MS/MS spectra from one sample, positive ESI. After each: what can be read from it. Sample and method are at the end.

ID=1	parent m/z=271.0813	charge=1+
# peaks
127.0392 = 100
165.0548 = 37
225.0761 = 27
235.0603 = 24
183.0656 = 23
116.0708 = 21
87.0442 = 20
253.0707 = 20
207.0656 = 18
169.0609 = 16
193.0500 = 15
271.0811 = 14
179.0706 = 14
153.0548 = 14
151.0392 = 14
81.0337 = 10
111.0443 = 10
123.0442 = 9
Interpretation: The ion is C12H15O7+. Confidence 0.93. RT = 0.7 min.
Fragment ions: 271.0811 = C12H15O7+ (precursor) | 253.0707 = C12H13O6+ (H2O lost) | 235.0603 = C12H11O5+ (2 H2O lost) | 225.0761 = C11H13O5+ (CH2O2 lost) | 207.0656 = C11H11O4+ (CH2O2 + H2O lost) | 193.0500 = C10H9O4+ (C2H6O3 lost) | 183.0656 = C9H11O4+ (C3H4O3 lost) | 179.0706 = C10H11O3+ (C2H4O4 lost) | 165.0548 = C9H9O3+ | 153.0548 = C8H9O3+ | 151.0392 = C8H7O3+ | 127.0392 = C6H7O3+ | 123.0442 = C7H7O2+ | 111.0443 = C6H7O2+ | 87.0442 = C4H7O2+ | 81.0337 = C5H5O+

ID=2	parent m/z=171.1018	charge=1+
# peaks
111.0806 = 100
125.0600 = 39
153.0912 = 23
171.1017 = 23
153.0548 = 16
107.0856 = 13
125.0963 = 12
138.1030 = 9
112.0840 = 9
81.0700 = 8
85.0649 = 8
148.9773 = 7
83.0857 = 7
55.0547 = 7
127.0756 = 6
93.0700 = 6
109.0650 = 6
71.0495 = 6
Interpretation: Level 3: related to the [M+H]+ ion of 6-[(2Z)-pent-2-en-1-yl]oxan-2-one, CCC=CCC1CCCC(=O)O1, with +O -CH2 (+1.9793 Da). That gives C9H14O3 ([M+H]+). The link is tentative. RT = 0.8 min.
Fragment ions: 171.1017 = C9H15O3+ (precursor) | 153.0912 = C9H13O2+ (H2O lost) | 127.0756 = C7H11O2+ (C2H4O lost) | 125.0963 = C8H13O+ (CH2O2 lost) | 125.0600 = C7H9O2+ (C2H6O lost) | 111.0806 = C7H11O+ (C2H4O2 lost) | 109.0650 = C7H9O+ (C2H6O2 lost) | 107.0856 = C8H11+ (CH2O2 + H2O lost) | 93.0700 = C7H9+ (C2H6O3 lost) | 85.0649 = C5H9O+ (C4H6O2 lost) | 83.0857 = C6H11+ (C3H4O3 lost) | 81.0700 = C6H9+ (C3H6O3 lost) | 71.0495 = C4H7O+ | 55.0547 = C4H7+

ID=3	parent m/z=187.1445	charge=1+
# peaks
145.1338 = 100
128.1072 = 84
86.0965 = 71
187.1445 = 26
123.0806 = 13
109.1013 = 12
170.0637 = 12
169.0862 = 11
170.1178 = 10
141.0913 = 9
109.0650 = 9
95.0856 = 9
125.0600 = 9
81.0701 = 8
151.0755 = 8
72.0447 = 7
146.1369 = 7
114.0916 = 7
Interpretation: The ion is C9H19N2O2+. Class: Carboxylic acids and derivatives. Confidence 1.00. RT = 0.8 min.
Fragment ions: 187.1445 = C9H19N2O2+ (precursor) | 170.1178 = C9H16NO2+ (NH3 lost) | 145.1338 = C7H17N2O+ (C2H2O lost) | 141.0913 = C8H13O2+ (CH6N2 lost) | 128.1072 = C7H14NO+ (C2H5NO lost) | 123.0806 = C8H11O+ (CH8N2O lost) | 114.0916 = C6H12NO+ (C3H7NO lost) | 109.1013 = C8H13+ (CH6N2O2 lost) | 109.0650 = C7H9O+ (C2H10N2O lost) | 95.0856 = C7H11+ (C2H8N2O2 lost) | 86.0965 = C5H12N+ | 81.0701 = C6H9+ | 72.0447 = C3H6NO+

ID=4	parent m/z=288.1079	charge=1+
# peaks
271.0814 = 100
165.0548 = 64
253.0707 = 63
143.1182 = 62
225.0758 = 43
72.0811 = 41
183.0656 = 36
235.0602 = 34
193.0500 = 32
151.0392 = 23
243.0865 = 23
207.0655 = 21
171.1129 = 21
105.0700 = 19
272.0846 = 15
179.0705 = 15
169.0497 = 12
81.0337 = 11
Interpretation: The ion is C12H18NO7+. Confidence 0.99. RT = 1.0 min.
Fragment ions: 271.0814 = C12H15O7+ (NH3 lost) | 253.0707 = C12H13O6+ (H2O + NH3 lost) | 243.0865 = C11H15O6+ (CH3NO lost) | 235.0602 = C12H11O5+ (2 H2O + NH3 lost) | 225.0758 = C11H13O5+ (CH5NO2 lost) | 207.0655 = C11H11O4+ (CH7NO3 lost) | 193.0500 = C10H9O4+ (C2H9NO3 lost) | 183.0656 = C9H11O4+ | 179.0705 = C10H11O3+ | 169.0497 = C8H9O4+ | 165.0548 = C9H9O3+ | 151.0392 = C8H7O3+ | 105.0700 = C8H9+ | 81.0337 = C5H5O+

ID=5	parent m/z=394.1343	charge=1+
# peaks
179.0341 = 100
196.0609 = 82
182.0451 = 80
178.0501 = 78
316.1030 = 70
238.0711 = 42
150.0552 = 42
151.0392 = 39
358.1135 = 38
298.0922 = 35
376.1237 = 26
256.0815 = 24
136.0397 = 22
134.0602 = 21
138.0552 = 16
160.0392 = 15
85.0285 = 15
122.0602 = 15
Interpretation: The ion is C15H24NO11+. Confidence 1.00. RT = 1.0 min.
Fragment ions: 376.1237 = C15H22NO10+ (H2O lost) | 358.1135 = C15H20NO9+ (2 H2O lost) | 316.1030 = C13H18NO8+ (C2H6O3 lost) | 298.0922 = C13H16NO7+ (C2H8O4 lost) | 256.0815 = C11H14NO6+ | 196.0609 = C9H10NO4+ | 182.0451 = C8H8NO4+ | 179.0341 = C9H7O4+ | 178.0501 = C9H8NO3+ | 160.0392 = C9H6NO2+ | 151.0392 = C8H7O3+ | 150.0552 = C8H8NO2+ | 138.0552 = C7H8NO2+ | 136.0397 = C7H6NO2+ | 134.0602 = C8H8NO+ | 122.0602 = C7H8NO+ | 85.0285 = C4H5O2+

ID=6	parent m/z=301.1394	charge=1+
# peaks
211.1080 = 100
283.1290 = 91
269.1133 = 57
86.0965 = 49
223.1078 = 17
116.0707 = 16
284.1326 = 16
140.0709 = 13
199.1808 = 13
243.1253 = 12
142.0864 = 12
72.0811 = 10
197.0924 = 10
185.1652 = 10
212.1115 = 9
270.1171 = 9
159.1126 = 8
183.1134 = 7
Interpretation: C13H21N2O6+; most likely C13H20N2O6 as [M+H]+. No structure assigned. Confidence 0.80. RT = 1.0 min.
Fragment ions: 283.1290 = C13H19N2O5+ (H2O lost) | 269.1133 = C12H17N2O5+ (CH4O lost) | 223.1078 = C11H15N2O3+ (C2H6O3 lost) | 211.1080 = C10H15N2O3+ (C3H6O3 lost) | 197.0924 = C9H13N2O3+ | 185.1652 = C10H21N2O+ | 183.1134 = C9H15N2O2+ | 159.1126 = C7H15N2O2+ | 142.0864 = C7H12NO2+ | 140.0709 = C7H10NO2+ | 116.0707 = C5H10NO2+ | 86.0965 = C5H12N+ | 72.0811 = C4H10N+

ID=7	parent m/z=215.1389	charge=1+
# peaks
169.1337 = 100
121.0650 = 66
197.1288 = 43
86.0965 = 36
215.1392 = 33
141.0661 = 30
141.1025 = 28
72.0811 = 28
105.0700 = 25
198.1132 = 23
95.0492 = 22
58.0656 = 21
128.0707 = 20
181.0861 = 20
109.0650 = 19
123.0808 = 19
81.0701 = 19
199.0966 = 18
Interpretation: C10H19N2O3+; most likely C10H18N2O3 as [M+H]+. No structure assigned. Confidence 0.85. RT = 1.1 min.
Fragment ions: 215.1392 = C10H19N2O3+ (precursor) | 198.1132 = C10H16NO3+ (NH3 lost) | 197.1288 = C10H17N2O2+ (H2O lost) | 169.1337 = C9H17N2O+ (CH2O2 lost) | 141.1025 = C7H13N2O+ (C3H6O2 lost) | 141.0661 = C6H9N2O2+ (C4H10O lost) | 128.0707 = C6H10NO2+ (C4H9NO lost) | 123.0808 = C8H11O+ (C2H8N2O2 lost) | 121.0650 = C8H9O+ (C2H10N2O2 lost) | 109.0650 = C7H9O+ | 105.0700 = C8H9+ | 95.0492 = C6H7O+ | 86.0965 = C5H12N+ | 81.0701 = C6H9+ | 72.0811 = C4H10N+ | 58.0656 = C3H8N+

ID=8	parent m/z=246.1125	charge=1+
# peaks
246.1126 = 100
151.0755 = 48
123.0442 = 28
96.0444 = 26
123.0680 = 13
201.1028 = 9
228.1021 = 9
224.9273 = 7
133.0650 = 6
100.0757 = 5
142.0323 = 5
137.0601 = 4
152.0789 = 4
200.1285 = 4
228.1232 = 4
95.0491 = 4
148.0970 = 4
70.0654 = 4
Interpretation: The ion is C14H16NO3+. Confidence 0.98. RT = 1.1 min.
Fragment ions: 246.1126 = C14H16NO3+ (precursor) | 228.1021 = C14H14NO2+ (H2O lost) | 151.0755 = C9H11O2+ (C5H5NO lost) | 137.0601 = C8H9O2+ | 133.0650 = C9H9O+ | 123.0680 = C7H9NO+• | 123.0442 = C7H7O2+ | 100.0757 = C5H10NO+ | 96.0444 = C5H6NO+ | 95.0491 = C6H7O+ | 70.0654 = C4H8N+

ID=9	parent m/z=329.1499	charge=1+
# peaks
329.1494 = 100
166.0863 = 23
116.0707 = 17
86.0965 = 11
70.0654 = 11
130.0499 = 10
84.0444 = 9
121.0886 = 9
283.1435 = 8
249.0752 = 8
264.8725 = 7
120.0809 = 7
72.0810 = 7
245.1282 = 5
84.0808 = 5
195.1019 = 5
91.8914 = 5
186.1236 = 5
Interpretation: C18H21N2O4+; most likely C18H20N2O4 as [M+H]+. No structure assigned. Confidence 0.83. RT = 1.2 min.
Fragment ions: 329.1494 = C18H21N2O4+ (precursor) | 283.1435 = C17H19N2O2+ (CH2O2 lost) | 245.1282 = C14H17N2O2+ (C4H4O2 lost) | 195.1019 = C11H15O3+ | 166.0863 = C9H12NO2+ | 130.0499 = C5H8NO3+ | 121.0886 = C8H11N+• | 120.0809 = C8H10N+ | 116.0707 = C5H10NO2+ | 86.0965 = C5H12N+ | 84.0808 = C5H10N+ | 84.0444 = C4H6NO+ | 72.0810 = C4H10N+ | 70.0654 = C4H8N+

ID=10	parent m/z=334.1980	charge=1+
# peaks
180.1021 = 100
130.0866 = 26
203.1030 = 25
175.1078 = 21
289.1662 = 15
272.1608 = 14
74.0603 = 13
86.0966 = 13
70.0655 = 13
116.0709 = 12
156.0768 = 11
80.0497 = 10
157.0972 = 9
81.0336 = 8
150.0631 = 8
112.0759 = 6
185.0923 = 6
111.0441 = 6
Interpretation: C14H28N3O6+; most likely C14H27N3O6 as [M+H]+. No structure assigned. Confidence 0.96. RT = 1.2 min.
Fragment ions: 272.1608 = C12H22N3O4+ (C2H6O2 lost) | 203.1030 = C8H15N2O4+ | 185.0923 = C8H13N2O3+ | 180.1021 = C10H14NO2+ | 175.1078 = C7H15N2O3+ | 157.0972 = C7H13N2O2+ | 156.0768 = C6H10N3O2+ | 130.0866 = C6H12NO2+ | 116.0709 = C5H10NO2+ | 112.0759 = C6H10NO+ | 111.0441 = C6H7O2+ | 86.0966 = C5H12N+ | 81.0336 = C5H5O+ | 80.0497 = C5H6N+ | 74.0603 = C3H8NO+ | 70.0655 = C4H8N+

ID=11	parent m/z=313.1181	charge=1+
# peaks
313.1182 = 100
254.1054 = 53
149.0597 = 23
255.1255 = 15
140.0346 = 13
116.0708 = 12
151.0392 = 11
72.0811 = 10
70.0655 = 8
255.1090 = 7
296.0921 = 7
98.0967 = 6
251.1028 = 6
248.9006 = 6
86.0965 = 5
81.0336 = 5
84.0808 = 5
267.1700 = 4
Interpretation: Best ion formula, uncertain: C17H17N2O4+. Confidence 0.60. RT = 1.3 min.
Fragment ions: 313.1182 = C17H17N2O4+ (precursor) | 296.0921 = C17H14NO4+ (NH3 lost) | 255.1255 = C16H17NO2+• | 254.1054 = C15H14N2O2+• | 151.0392 = C8H7O3+ | 149.0597 = C9H9O2+ | 140.0346 = C6H6NO3+ | 116.0708 = C5H10NO2+ | 84.0808 = C5H10N+ | 81.0336 = C5H5O+ | 72.0811 = C4H10N+ | 70.0655 = C4H8N+

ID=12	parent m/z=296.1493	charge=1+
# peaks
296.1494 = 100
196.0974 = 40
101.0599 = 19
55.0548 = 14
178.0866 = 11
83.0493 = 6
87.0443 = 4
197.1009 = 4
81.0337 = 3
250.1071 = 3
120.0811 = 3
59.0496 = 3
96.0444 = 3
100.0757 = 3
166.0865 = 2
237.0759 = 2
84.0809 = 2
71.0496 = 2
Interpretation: Best ion formula, uncertain: C15H22NO5+. Confidence 0.83. RT = 1.4 min.
Fragment ions: 296.1494 = C15H22NO5+ (precursor) | 250.1071 = C13H16NO4+ (C2H6O lost) | 237.0759 = C12H13O5+ (C3H9N lost) | 196.0974 = C10H14NO3+ | 178.0866 = C10H12NO2+ | 166.0865 = C9H12NO2+ | 120.0811 = C8H10N+ | 101.0599 = C5H9O2+ | 100.0757 = C5H10NO+ | 96.0444 = C5H6NO+ | 87.0443 = C4H7O2+ | 84.0809 = C5H10N+ | 83.0493 = C5H7O+ | 81.0337 = C5H5O+ | 71.0496 = C4H7O+ | 59.0496 = C3H7O+ | 55.0548 = C4H7+

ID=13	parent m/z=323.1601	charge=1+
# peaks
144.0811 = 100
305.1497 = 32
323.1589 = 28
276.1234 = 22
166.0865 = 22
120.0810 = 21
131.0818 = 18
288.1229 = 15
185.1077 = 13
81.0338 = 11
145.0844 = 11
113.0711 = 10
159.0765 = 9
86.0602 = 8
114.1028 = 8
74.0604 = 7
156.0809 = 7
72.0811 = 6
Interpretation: C16H23N2O5+; most likely C16H22N2O5 as [M+H]+. No structure assigned. Confidence 0.96. RT = 1.4 min.
Fragment ions: 323.1589 = C16H23N2O5+ (precursor) | 305.1497 = C16H21N2O4+ (H2O lost) | 288.1229 = C16H18NO4+ (H2O + NH3 lost) | 276.1234 = C15H18NO4+ (CH5NO lost) | 185.1077 = C12H13N2+ | 166.0865 = C9H12NO2+ | 159.0765 = C6H11N2O3+ | 156.0809 = C11H10N+ | 144.0811 = C10H10N+ | 131.0818 = C5H11N2O2+ | 120.0810 = C8H10N+ | 113.0711 = C5H9N2O+ | 86.0602 = C4H8NO+ | 81.0338 = C5H5O+ | 74.0604 = C3H8NO+ | 72.0811 = C4H10N+

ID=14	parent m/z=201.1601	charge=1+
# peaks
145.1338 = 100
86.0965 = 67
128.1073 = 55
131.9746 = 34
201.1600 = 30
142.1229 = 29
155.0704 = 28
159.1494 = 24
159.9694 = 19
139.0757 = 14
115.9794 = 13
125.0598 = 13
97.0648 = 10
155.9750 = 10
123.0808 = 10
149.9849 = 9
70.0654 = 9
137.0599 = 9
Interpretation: C10H21N2O2+; most likely C10H20N2O2 as [M+H]+. No structure assigned. Class: Carboxylic acids and derivatives. Confidence 0.96. RT = 1.4 min.
Candidates for C10H20N2O2 [M+H]+, with the chance of each: CCC(=O)NCCCCCNC(C)=O (in silico): 0.13 | none of these: 0.87
Fragment ions: 201.1600 = C10H21N2O2+ (precursor) | 159.1494 = C8H19N2O+ (C2H2O lost) | 145.1338 = C7H17N2O+ (C3H4O lost) | 142.1229 = C8H16NO+ (C2H5NO lost) | 128.1073 = C7H14NO+ (C3H7NO lost) | 123.0808 = C8H11O+ (C2H10N2O lost) | 97.0648 = C6H9O+ | 86.0965 = C5H12N+ | 70.0654 = C4H8N+

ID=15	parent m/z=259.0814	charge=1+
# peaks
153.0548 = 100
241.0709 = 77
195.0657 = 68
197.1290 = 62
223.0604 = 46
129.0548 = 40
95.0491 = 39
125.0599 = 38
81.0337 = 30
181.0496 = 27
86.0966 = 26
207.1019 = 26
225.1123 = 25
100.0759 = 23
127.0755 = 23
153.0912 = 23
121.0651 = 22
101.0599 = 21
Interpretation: Formula only (level 4): C11H14O7, [M+H]+. RT = 1.4 min.
Fragment ions: 241.0709 = C11H13O6+ (H2O lost) | 223.0604 = C11H11O5+ (2 H2O lost) | 195.0657 = C10H11O4+ (CH2O2 + H2O lost) | 181.0496 = C9H9O4+ (C2H6O3 lost) | 153.0912 = C9H13O2+ | 153.0548 = C8H9O3+ | 129.0548 = C6H9O3+ | 127.0755 = C7H11O2+ | 125.0599 = C7H9O2+ | 121.0651 = C8H9O+ | 101.0599 = C5H9O2+ | 95.0491 = C6H7O+ | 81.0337 = C5H5O+

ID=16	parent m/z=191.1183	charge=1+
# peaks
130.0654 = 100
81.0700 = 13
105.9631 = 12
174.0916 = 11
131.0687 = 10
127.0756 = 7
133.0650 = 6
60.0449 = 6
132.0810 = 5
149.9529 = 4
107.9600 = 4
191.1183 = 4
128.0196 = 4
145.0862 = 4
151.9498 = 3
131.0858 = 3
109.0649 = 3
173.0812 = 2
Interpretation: The ion is C11H15N2O+. Confidence 0.95. RT = 1.5 min.
Fragment ions: 191.1183 = C11H15N2O+ (precursor) | 174.0916 = C11H12NO+ (NH3 lost) | 133.0650 = C9H9O+ (C2H6N2 lost) | 132.0810 = C9H10N+ (C2H5NO lost) | 130.0654 = C9H8N+ (C2H7NO lost) | 81.0700 = C6H9+ | 60.0449 = C2H6NO+

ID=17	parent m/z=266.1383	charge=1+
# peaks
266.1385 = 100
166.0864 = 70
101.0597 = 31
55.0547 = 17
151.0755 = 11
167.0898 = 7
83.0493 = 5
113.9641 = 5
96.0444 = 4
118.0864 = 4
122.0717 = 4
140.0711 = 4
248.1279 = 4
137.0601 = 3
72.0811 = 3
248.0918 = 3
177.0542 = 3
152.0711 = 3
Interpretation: Best ion formula, uncertain: C14H20NO4+. Confidence 0.83. RT = 1.5 min.
Fragment ions: 266.1385 = C14H20NO4+ (precursor) | 248.1279 = C14H18NO3+ (H2O lost) | 177.0542 = C10H9O3+ (C4H11NO lost) | 166.0864 = C9H12NO2+ | 152.0711 = C8H10NO2+ | 151.0755 = C9H11O2+ | 140.0711 = C7H10NO2+ | 137.0601 = C8H9O2+ | 118.0864 = C5H12NO2+ | 101.0597 = C5H9O2+ | 96.0444 = C5H6NO+ | 83.0493 = C5H7O+ | 72.0811 = C4H10N+ | 55.0547 = C4H7+

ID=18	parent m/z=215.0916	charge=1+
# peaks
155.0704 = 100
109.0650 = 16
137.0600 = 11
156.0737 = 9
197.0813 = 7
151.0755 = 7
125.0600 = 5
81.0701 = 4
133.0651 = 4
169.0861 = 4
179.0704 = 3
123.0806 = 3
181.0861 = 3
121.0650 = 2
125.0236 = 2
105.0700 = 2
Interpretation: C10H15O5+; most likely C10H14O5 as [M+H]+. No structure assigned. Confidence 0.98. RT = 1.5 min.
Fragment ions: 197.0813 = C10H13O4+ (H2O lost) | 155.0704 = C8H11O3+ (C2H4O2 lost) | 151.0755 = C9H11O2+ (CH2O2 + H2O lost) | 137.0600 = C8H9O2+ (C2H6O3 lost) | 133.0651 = C9H9O+ (CH6O4 lost) | 125.0600 = C7H9O2+ (C3H6O3 lost) | 109.0650 = C7H9O+ | 81.0701 = C6H9+

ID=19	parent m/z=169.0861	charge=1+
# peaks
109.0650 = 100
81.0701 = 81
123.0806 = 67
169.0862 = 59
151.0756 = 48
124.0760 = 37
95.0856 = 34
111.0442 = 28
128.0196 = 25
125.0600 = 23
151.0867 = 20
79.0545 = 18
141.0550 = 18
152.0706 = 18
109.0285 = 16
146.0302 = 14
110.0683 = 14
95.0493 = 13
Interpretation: No annotation. RT = 1.5 min

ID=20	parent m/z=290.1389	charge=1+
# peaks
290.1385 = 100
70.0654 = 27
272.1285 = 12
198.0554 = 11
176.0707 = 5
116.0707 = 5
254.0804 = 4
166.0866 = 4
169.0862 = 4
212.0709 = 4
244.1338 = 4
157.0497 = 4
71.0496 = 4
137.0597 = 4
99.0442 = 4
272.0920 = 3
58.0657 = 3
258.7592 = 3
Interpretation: The ion is C16H20NO4+. Confidence 0.97. RT = 1.8 min.
Fragment ions: 290.1385 = C16H20NO4+ (precursor) | 272.1285 = C16H18NO3+ (H2O lost) | 244.1338 = C15H18NO2+ (CH2O2 lost) | 212.0709 = C13H10NO2+ (C3H10O2 lost) | 176.0707 = C10H10NO2+ | 169.0862 = C9H13O3+ | 166.0866 = C9H12NO2+ | 157.0497 = C7H9O4+ | 137.0597 = C8H9O2+ | 116.0707 = C5H10NO2+ | 99.0442 = C5H7O2+ | 71.0496 = C4H7O+ | 70.0654 = C4H8N+ | 58.0657 = C3H8N+

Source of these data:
Organism or sample type: Homo sapiens
MS platform: Q Exactive
Study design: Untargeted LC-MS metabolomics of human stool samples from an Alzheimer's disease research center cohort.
Material: stool
Dataset: U19 Stanford ADRC Samples
Tags: metabolomics, stool samples
Repository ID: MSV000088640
